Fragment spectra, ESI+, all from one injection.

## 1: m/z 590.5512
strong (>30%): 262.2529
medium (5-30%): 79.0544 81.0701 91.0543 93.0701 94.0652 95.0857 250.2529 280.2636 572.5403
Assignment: Ion formula C38H72NO3+; adduct and structure open. Likely class: Fatty Acyls. (p = 1.00). Retention 14.0 min.
Peak formulas, by exact mass: 572.5403 C38H70NO2+ | 280.2636 C18H34NO+ | 262.2529 C18H32N+ | 250.2529 C17H32N+ | 95.0857 C7H11+ | 94.0652 C6H8N+ | 93.0701 C7H9+ | 91.0543 C7H7+ | 81.0701 C6H9+ | 79.0544 C6H7+

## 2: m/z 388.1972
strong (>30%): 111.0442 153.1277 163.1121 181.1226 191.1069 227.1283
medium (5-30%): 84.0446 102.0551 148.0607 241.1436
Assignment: Best ion formula, uncertain: C18H30NO8+. (p = 0.86). Retention 10.6 min.
Peak formulas, by exact mass: 241.1436 C13H21O4+ | 227.1283 C12H19O4+ | 191.1069 C12H15O2+ | 181.1226 C11H17O2+ | 163.1121 C11H15O+ | 153.1277 C10H17O+ | 111.0442 C6H7O2+

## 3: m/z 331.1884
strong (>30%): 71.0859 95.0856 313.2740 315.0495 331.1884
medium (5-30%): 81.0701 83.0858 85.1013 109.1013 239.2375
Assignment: Ion C18H28NaO4+, likely [M+Na]+ of C18H28O4; structure open. (p = 0.91). Retention 10.5 min.
Peak formulas, by exact mass: 331.1884 C18H28NaO4+ (precursor) | 109.1013 C8H13+ | 95.0856 C7H11+ | 85.1013 C6H13+ | 83.0858 C6H11+ | 81.0701 C6H9+ | 71.0859 C5H11+

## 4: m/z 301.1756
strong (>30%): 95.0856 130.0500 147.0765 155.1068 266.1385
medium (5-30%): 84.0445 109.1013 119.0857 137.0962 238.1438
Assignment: Ion C14H25N2O5+, likely [M+H]+ of C14H24N2O5; structure open. (p = 0.96). Retention 9.7 min.
Peak formulas, by exact mass: 266.1385 C14H20NO4+ | 238.1438 C13H20NO3+ | 155.1068 C9H15O2+ | 147.0765 C5H11N2O3+ | 137.0962 C9H13O+ | 130.0500 C5H8NO3+ | 119.0857 C9H11+ | 109.1013 C8H13+ | 95.0856 C7H11+ | 84.0445 C4H6NO+

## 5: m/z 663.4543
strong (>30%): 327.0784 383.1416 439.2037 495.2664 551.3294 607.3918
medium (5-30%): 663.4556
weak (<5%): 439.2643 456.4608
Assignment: Unassigned. Retention 14.7 min.

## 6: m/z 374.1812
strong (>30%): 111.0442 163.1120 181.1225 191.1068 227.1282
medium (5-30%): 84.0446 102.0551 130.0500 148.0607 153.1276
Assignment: Ion formula C17H28NO8+; adduct and structure open. (p = 1.00). Retention 9.8 min.
Peak formulas, by exact mass: 227.1282 C12H19O4+ | 191.1068 C12H15O2+ | 181.1225 C11H17O2+ | 163.1120 C11H15O+ | 153.1276 C10H17O+ | 148.0607 C5H10NO4+ | 130.0500 C5H8NO3+ | 111.0442 C6H7O2+ | 102.0551 C4H8NO2+ | 84.0446 C4H6NO+

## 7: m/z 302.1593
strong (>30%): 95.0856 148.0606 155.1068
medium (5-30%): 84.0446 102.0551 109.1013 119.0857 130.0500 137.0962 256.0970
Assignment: Ion formula C14H24NO6+; adduct and structure open. (p = 0.93). Retention 10.5 min.
Peak formulas, by exact mass: 155.1068 C9H15O2+ | 148.0606 C5H10NO4+ | 137.0962 C9H13O+ | 130.0500 C5H8NO3+ | 119.0857 C9H11+ | 109.1013 C8H13+ | 102.0551 C4H8NO2+ | 95.0856 C7H11+ | 84.0446 C4H6NO+

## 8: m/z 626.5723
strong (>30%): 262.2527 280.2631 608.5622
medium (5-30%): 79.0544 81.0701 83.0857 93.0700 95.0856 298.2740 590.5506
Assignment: Ion formula C38H76NO5+; adduct and structure open. (p = 1.00). Retention 14.0 min.
Peak formulas, by exact mass: 608.5622 C38H74NO4+ | 590.5506 C38H72NO3+ | 298.2740 C18H36NO2+ | 280.2631 C18H34NO+ | 262.2527 C18H32N+ | 95.0856 C7H11+ | 93.0700 C7H9+ | 83.0857 C6H11+ | 81.0701 C6H9+ | 79.0544 C6H7+

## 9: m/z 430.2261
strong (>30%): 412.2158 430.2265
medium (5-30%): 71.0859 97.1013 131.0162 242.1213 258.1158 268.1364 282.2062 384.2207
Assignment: Ion C21H36NO6S+, likely [M+H]+ of C21H35NO6S; structure open. (p = 0.83). Retention 9.9 min.
Peak formulas, by exact mass: 430.2265 C21H36NO6S+ (precursor) | 412.2158 C21H34NO5S+ | 384.2207 C20H34NO4S+ | 282.2062 C16H28NO3+ | 268.1364 C14H22NO2S+ | 258.1158 C12H20NO3S+ | 242.1213 C12H20NO2S+ | 131.0162 C5H7O2S+ | 97.1013 C7H13+ | 71.0859 C5H11+

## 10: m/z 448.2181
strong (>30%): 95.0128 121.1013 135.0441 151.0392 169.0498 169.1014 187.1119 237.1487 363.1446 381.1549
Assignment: Ion C20H34NO10+, likely [M+NH4]+ of C20H30O10; structure open. (p = 0.95). Retention 9.7 min.
Peak formulas, by exact mass: 381.1549 C19H25O8+ | 363.1446 C19H23O7+ | 237.1487 C14H21O3+ | 187.1119 C13H15O+ | 169.1014 C13H13+ | 169.0498 C8H9O4+ | 151.0392 C8H7O3+ | 135.0441 C8H7O2+ | 121.1013 C9H13+ | 95.0128 C5H3O2+

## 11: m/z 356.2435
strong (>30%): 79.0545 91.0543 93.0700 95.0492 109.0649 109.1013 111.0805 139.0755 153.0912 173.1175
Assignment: Ion formula C19H34NO5+; adduct and structure open. (p = 1.00). Retention 11.9 min.
Peak formulas, by exact mass: 173.1175 C9H17O3+ | 153.0912 C9H13O2+ | 139.0755 C8H11O2+ | 111.0805 C7H11O+ | 109.1013 C8H13+ | 109.0649 C7H9O+ | 95.0492 C6H7O+ | 93.0700 C7H9+ | 91.0543 C7H7+ | 79.0545 C6H7+

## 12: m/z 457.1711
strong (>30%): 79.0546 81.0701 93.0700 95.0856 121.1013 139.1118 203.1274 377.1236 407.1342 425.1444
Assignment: Best ion formula, uncertain: C21H29O11+. (p = 0.80). Retention 9.9 min.
Peak formulas, by exact mass: 425.1444 C20H25O10+ | 407.1342 C20H23O9+ | 377.1236 C19H21O8+ | 203.1274 C10H19O4+ | 139.1118 C9H15O+ | 121.1013 C9H13+ | 95.0856 C7H11+ | 93.0700 C7H9+ | 81.0701 C6H9+ | 79.0546 C6H7+

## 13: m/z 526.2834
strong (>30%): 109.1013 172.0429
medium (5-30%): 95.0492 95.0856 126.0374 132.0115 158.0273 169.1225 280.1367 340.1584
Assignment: Ion formula C27H44NO7S+; adduct and structure open. (p = 0.91). Retention 13.1 min.
Peak formulas, by exact mass: 340.1584 C17H26NO4S+ | 280.1367 C15H22NO2S+ | 172.0429 C7H10NO2S+ | 169.1225 C10H17O2+ | 158.0273 C6H8NO2S+ | 132.0115 C4H6NO2S+ | 126.0374 C6H8NS+ | 109.1013 C8H13+ | 95.0856 C7H11+ | 95.0492 C6H7O+

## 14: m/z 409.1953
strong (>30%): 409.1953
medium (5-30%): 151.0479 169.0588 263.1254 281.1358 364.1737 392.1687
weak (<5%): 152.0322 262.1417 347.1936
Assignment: Ion C18H30N2NaO7+, likely [M+Na]+ of C18H30N2O7; structure open. (p = 0.98). Retention 9.9 min.
Peak formulas, by exact mass: 409.1953 C18H30N2NaO7+ (precursor) | 392.1687 C18H27NNaO7+ | 364.1737 C17H27NNaO6+ | 347.1936 C17H28N2NaO4+ | 263.1254 C13H20NaO4+ | 262.1417 C13H21NNaO3+ | 169.0588 C5H10N2NaO3+ | 152.0322 C5H7NNaO3+ | 151.0479 C5H8N2NaO2+

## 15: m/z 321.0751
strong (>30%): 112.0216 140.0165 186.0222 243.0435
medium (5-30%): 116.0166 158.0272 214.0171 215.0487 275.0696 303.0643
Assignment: Ion C11H17N2O7S+, likely [M+H]+ of C11H16N2O7S; structure open. (p = 0.96). Retention 13.0 min.
Peak formulas, by exact mass: 303.0643 C11H15N2O6S+ | 275.0696 C10H15N2O5S+ | 243.0435 C9H11N2O4S+ | 215.0487 C8H11N2O3S+ | 214.0171 C8H8NO4S+ | 186.0222 C7H8NO3S+ | 158.0272 C6H8NO2S+ | 140.0165 C6H6NOS+ | 116.0166 C4H6NOS+ | 112.0216 C5H6NS+

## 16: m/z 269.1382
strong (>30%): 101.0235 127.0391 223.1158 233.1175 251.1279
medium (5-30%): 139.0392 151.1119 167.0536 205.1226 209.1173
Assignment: Ion formula C14H21O5+; adduct and structure open. (p = 0.99). Retention 9.9 min.
Peak formulas, by exact mass: 251.1279 C14H19O4+ | 233.1175 C14H17O3+ | 209.1173 C12H17O3+ | 205.1226 C13H17O2+ | 151.1119 C10H15O+ | 139.0392 C7H7O3+ | 127.0391 C6H7O3+ | 101.0235 C4H5O3+

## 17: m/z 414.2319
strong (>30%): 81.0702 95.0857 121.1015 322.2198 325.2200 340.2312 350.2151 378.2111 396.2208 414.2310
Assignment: Ion formula C21H36NO5S+; adduct and structure open. (p = 0.98). Retention 13.5 min.
Peak formulas, by exact mass: 414.2310 C21H36NO5S+ (precursor) | 396.2208 C21H34NO4S+ | 378.2111 C21H32NO3S+ | 350.2151 C20H32NO2S+ | 340.2312 C19H34NO2S+ | 325.2200 C19H33O2S+ | 322.2198 C19H32NOS+ | 121.1015 C9H13+ | 95.0857 C7H11+ | 81.0702 C6H9+

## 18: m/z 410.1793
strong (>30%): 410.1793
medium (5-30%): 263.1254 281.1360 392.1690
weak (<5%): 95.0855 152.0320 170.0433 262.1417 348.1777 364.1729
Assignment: Ion C18H29NNaO8+, likely [M+Na]+ of C18H29NO8; structure open. (p = 0.95). Retention 10.7 min.
Peak formulas, by exact mass: 410.1793 C18H29NNaO8+ (precursor) | 392.1690 C18H27NNaO7+ | 364.1729 C17H27NNaO6+ | 348.1777 C17H27NNaO5+ | 281.1360 C13H22NaO5+ | 263.1254 C13H20NaO4+ | 170.0433 C5H9NNaO4+ | 152.0320 C5H7NNaO3+

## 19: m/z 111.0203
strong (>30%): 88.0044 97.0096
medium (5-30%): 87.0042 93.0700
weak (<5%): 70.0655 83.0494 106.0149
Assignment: Unassigned. Retention 14.0 min.

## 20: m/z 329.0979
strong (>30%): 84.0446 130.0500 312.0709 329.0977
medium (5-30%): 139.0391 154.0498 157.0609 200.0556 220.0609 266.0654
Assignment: Ion C13H17N2O8+, likely [M+H]+ of C13H16N2O8; structure open. (p = 0.97). Retention 15.6 min.
Peak formulas, by exact mass: 329.0977 C13H17N2O8+ (precursor) | 312.0709 C13H14NO8+ | 266.0654 C12H12NO6+ | 220.0609 C11H10NO4+ | 200.0556 C8H10NO5+ | 157.0609 C6H9N2O3+ | 154.0498 C7H8NO3+ | 139.0391 C7H7O3+ | 130.0500 C5H8NO3+ | 84.0446 C4H6NO+

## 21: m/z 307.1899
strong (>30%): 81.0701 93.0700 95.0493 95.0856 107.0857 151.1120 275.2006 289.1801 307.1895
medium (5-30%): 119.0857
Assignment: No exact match. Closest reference: FA 18:2;O3 ([M+H-H2O]+ 311.2217), shifted by -4.0313 (-H4). That gives C18H27O4+. The link is tentative. Retention 11.2 min.
Peak formulas, by exact mass: 307.1895 C18H27O4+ (precursor) | 289.1801 C18H25O3+ | 151.1120 C10H15O+ | 119.0857 C9H11+ | 107.0857 C8H11+ | 95.0856 C7H11+ | 95.0493 C6H7O+ | 93.0700 C7H9+ | 81.0701 C6H9+

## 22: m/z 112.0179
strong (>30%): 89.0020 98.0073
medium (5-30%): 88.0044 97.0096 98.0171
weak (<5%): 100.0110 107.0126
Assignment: Unknown. Retention 15.5 min.

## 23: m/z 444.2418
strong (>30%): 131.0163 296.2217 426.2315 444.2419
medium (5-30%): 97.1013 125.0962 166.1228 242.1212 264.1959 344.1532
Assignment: Ion C22H38NO6S+, likely [M+H]+ of C22H37NO6S; structure open. (p = 0.72). Retention 10.1 min.
Peak formulas, by exact mass: 444.2419 C22H38NO6S+ (precursor) | 426.2315 C22H36NO5S+ | 344.1532 C16H26NO5S+ | 296.2217 C17H30NO3+ | 264.1959 C16H26NO2+ | 242.1212 C12H20NO2S+ | 166.1228 C10H16NO+ | 131.0163 C5H7O2S+ | 125.0962 C8H13O+ | 97.1013 C7H13+

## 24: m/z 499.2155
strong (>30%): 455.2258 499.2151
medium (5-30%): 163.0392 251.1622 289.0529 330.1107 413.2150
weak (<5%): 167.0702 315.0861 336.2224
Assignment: Ion C22H36NaO11+, likely [M+Na]+ of C22H36O11; structure open. (p = 0.92). Retention 10.0 min.
Peak formulas, by exact mass: 499.2151 C22H36NaO11+ (precursor) | 455.2258 C21H36NaO9+ | 413.2150 C19H34NaO8+ | 289.0529 C9H14NaO9+ | 251.1622 C13H24NaO3+ | 167.0702 C9H11O3+ | 163.0392 C9H7O3+

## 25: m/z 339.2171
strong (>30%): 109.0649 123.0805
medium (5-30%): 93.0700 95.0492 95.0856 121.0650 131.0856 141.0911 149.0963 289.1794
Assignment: Ion formula C19H31O5+; adduct and structure open. (p = 1.00). Retention 10.4 min.
Peak formulas, by exact mass: 289.1794 C18H25O3+ | 149.0963 C10H13O+ | 141.0911 C8H13O2+ | 131.0856 C10H11+ | 123.0805 C8H11O+ | 121.0650 C8H9O+ | 109.0649 C7H9O+ | 95.0856 C7H11+ | 95.0492 C6H7O+ | 93.0700 C7H9+

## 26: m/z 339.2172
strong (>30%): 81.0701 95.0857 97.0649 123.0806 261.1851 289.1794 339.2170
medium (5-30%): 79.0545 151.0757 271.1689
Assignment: Ion formula C19H31O5+; adduct and structure open. (p = 1.00). Retention 11.0 min.
Peak formulas, by exact mass: 339.2170 C19H31O5+ (precursor) | 289.1794 C18H25O3+ | 271.1689 C18H23O2+ | 261.1851 C17H25O2+ | 151.0757 C9H11O2+ | 123.0806 C8H11O+ | 97.0649 C6H9O+ | 95.0857 C7H11+ | 81.0701 C6H9+ | 79.0545 C6H7+

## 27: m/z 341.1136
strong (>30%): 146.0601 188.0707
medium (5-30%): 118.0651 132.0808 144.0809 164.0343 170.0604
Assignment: Ion C18H17N2O5+, likely [M+H]+ of C18H16N2O5; structure open. (p = 1.00). Retention 10.0 min.
Structure candidates for C18H16N2O5 [M+H]+, most likely first: O=C(O)c1ccc(O)c(NC(Cc2c[nH]c3ccccc23)C(=O)O)c1 (0.21) | none of these (0.79)
Peak formulas, by exact mass: 188.0707 C11H10NO2+ | 170.0604 C11H8NO+ | 164.0343 C8H6NO3+ | 146.0601 C9H8NO+ | 144.0809 C10H10N+ | 132.0808 C9H10N+ | 118.0651 C8H8N+

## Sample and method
Organism or sample type: Solanum lycopersicum
Mass spectrometer: Q Exactive
Study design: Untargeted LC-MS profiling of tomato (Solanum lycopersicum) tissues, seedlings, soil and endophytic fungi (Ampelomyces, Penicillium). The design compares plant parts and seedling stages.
Extract: methanol-water (1:1)
Material: Seed
Method: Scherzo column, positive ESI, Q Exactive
Title: Tomato Endophyte Positive Mode
Tags: Tomato, Endophyte
